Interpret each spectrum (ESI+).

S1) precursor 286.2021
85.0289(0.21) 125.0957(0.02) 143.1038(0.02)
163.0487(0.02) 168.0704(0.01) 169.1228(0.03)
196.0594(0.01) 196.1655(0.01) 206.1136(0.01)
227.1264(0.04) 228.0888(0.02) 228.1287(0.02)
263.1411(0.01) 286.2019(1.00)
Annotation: Composition C15H28NO4+; not identified further. Class: Fatty Acyls. Observed at 4.6 min.
Peak assignments: 85.0289 C4H5O2+; 125.0957 C8H13O+; 169.1228 C10H17O2+; 286.2019 C15H28NO4+ (precursor)

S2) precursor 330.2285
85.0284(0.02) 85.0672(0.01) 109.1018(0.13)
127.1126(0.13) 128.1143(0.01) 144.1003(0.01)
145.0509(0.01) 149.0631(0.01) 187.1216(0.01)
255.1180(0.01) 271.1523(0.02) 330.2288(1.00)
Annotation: Composition C17H32NO5+; not identified further. Observed at 4.6 min.
Peak assignments: 85.0284 C4H5O2+; 109.1018 C8H13+; 127.1126 C8H15O+; 145.0509 C6H9O4+; 330.2288 C17H32NO5+ (precursor)

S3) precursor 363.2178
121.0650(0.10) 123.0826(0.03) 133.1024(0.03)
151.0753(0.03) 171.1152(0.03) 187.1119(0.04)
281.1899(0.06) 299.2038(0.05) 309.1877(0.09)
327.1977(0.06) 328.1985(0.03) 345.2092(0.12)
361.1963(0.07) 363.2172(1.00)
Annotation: Ion C21H31O5+, likely [M+H]+ of C21H30O5; structure open. Class: Steroids and steroid derivatives. Observed at 5.4 min.
Possible structures for C21H30O5 [M+H]+ (probability): 18-hydroxycorticosterone, CC12CCC(=O)C=C1CCC1C2C(O)CC2(CO)C(C(=O)CO)CCC12, p=0.24; CC12CCC(=O)C=C1CCC1C2C(O)CC2(C)C(C(O)C(=O)O)CCC12, p=0.12; CC12CCC(=O)C=C1CCC1C3CCC(O)(C(=O)CO)C3(C)CCC12O, p=0.11; Hydrocortisone, CC12CCC(=O)C=C1CCC1C2C(O)CC2(C)C1CCC2(O)C(=O)CO, p=0.09; 6-Hydroxycorticosterone, CC12CCC(=O)C=C1C(O)CC1C2C(O)CC2(C)C(C(=O)CO)CCC12, p=0.06; not listed, p=0.38
Peak assignments: 121.0650 C8H9O+; 133.1024 C10H13+; 151.0753 C9H11O2+; 187.1119 C13H15O+; 281.1899 C20H25O+; 299.2038 C20H27O2+; 309.1877 C21H25O2+; 327.1977 C21H27O3+; 345.2092 C21H29O4+; 363.2172 C21H31O5+ (precursor)

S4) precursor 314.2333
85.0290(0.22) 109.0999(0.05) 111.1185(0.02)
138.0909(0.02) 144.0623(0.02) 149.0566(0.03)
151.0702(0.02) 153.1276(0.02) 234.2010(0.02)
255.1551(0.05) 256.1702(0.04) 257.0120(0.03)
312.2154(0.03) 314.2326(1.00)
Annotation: Composition C17H32NO4+; not identified further. Class: Fatty Acyls. Observed at 5.4 min.
Peak assignments: 85.0290 C4H5O2+; 111.1185 C8H15+; 138.0909 C8H12NO+; 153.1276 C10H17O+; 314.2326 C17H32NO4+ (precursor)

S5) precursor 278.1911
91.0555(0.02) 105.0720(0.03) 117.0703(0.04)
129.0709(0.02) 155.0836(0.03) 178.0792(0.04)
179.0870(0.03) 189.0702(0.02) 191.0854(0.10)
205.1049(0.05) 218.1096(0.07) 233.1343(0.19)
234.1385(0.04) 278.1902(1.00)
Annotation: Composition C20H24N+; not identified further. Class: Dibenzocycloheptenes. Observed at 5.7 min.
Peak assignments: 91.0555 C7H7+; 117.0703 C9H9+; 129.0709 C10H9+; 179.0870 C14H11+; 191.0854 C15H11+; 233.1343 C18H17+; 278.1902 C20H24N+ (precursor)

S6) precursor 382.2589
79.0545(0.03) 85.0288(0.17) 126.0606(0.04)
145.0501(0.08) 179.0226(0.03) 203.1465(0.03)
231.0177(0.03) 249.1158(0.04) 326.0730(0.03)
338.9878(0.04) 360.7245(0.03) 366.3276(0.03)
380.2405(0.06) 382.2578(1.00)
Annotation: acylcarnitine; CAR 14:3;O; C21H35NO5; [M+H]+. The places of the oxygens and of any double bond are not determined. Observed at 5.8 min.
Peak assignments: 79.0545 C6H7+; 85.0288 C4H5O2+; 145.0501 C6H9O4+; 382.2578 C21H36NO5+ (precursor)

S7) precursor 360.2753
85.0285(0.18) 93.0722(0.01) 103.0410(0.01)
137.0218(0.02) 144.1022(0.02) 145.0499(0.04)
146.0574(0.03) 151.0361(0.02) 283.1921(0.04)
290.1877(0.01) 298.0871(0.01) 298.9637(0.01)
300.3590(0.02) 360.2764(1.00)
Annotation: CAR 12:0;O, C19H37NO5, [M+H]+; acylcarnitine by its class-specific fragments. Observed at 6.1 min.
Peak assignments: 85.0285 C4H5O2+; 144.1022 C7H14NO2+; 145.0499 C6H9O4+; 283.1921 C16H27O4+; 360.2764 C19H38NO5+ (precursor)

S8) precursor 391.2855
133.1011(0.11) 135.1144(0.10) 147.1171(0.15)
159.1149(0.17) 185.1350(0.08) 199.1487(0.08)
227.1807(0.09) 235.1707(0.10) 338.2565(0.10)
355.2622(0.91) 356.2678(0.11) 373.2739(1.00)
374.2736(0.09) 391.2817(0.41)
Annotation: Composition C24H39O4+; not identified further. Class: Steroids and steroid derivatives. Observed at 6.2 min.
Peak assignments: 133.1011 C10H13+; 147.1171 C11H15+; 185.1350 C14H17+; 199.1487 C15H19+; 227.1807 C17H23+; 235.1707 C15H23O2+; 355.2622 C24H35O2+; 373.2739 C24H37O3+

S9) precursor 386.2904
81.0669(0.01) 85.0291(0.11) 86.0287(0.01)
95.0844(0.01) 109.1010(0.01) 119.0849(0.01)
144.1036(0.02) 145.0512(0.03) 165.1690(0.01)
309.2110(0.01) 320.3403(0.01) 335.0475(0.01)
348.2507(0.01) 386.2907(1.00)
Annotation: [M+H]+ of CAR 14:1;O, C21H39NO5 (rule-based lipid annotation). Observed at 6.6 min.
Peak assignments: 85.0291 C4H5O2+; 109.1010 C8H13+; 119.0849 C9H11+; 144.1036 C7H14NO2+; 145.0512 C6H9O4+; 386.2907 C21H40NO5+ (precursor)

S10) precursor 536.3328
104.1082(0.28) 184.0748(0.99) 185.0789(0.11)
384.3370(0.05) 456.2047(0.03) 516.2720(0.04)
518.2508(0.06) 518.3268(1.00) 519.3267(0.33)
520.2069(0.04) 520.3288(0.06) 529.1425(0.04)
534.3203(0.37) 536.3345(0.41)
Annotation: No annotation. Observed at 6.7 min.

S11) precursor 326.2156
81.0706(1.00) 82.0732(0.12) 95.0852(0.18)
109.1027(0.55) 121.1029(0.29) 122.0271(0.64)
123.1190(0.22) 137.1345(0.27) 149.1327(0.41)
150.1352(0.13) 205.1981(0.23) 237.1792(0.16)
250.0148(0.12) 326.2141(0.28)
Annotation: Ion C18H32NO2S+, likely [M+H]+ of C18H31NO2S; structure open. Class: Prenol lipids. Observed at 6.9 min.
Possible structures for C18H31NO2S [M+H]+ (probability): S-farnesylcysteine, CC(C)=CCCC(C)=CCCC(C)=CCSCC(N)C(=O)O, p=0.30; CC(C)=CCCC(C)=CCCC(C)=CCNC(CS)C(=O)O, p=0.28; CC(C)=CCCC(C)=CCCC(C)=CCOC(=O)C(N)CS, p=0.05; CC=C(C)CC(C=C(C)CCC=C(C)C)NC(CS)C(=O)O, p=0.03; not listed, p=0.34
Peak assignments: 81.0706 C6H9+; 95.0852 C7H11+; 109.1027 C8H13+; 121.1029 C9H13+; 122.0271 C3H8NO2S+; 137.1345 C10H17+; 149.1327 C11H17+; 326.2141 C18H32NO2S+ (precursor)

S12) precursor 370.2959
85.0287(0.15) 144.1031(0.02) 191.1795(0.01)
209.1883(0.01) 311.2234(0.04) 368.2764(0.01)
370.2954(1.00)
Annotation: Lipid: CAR 14:1 (C21H39NO4, [M+H]+). Observed at 7.3 min.
Peak assignments: 85.0287 C4H5O2+; 144.1031 C7H14NO2+; 191.1795 C14H23+; 311.2234 C18H31O4+; 370.2954 C21H40NO4+ (precursor)

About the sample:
Sample origin: Mus musculus
Instrument: Bruker impact HD (Q-TOF)
Sample: time: embryonic day 17.5; material: placenta
Study: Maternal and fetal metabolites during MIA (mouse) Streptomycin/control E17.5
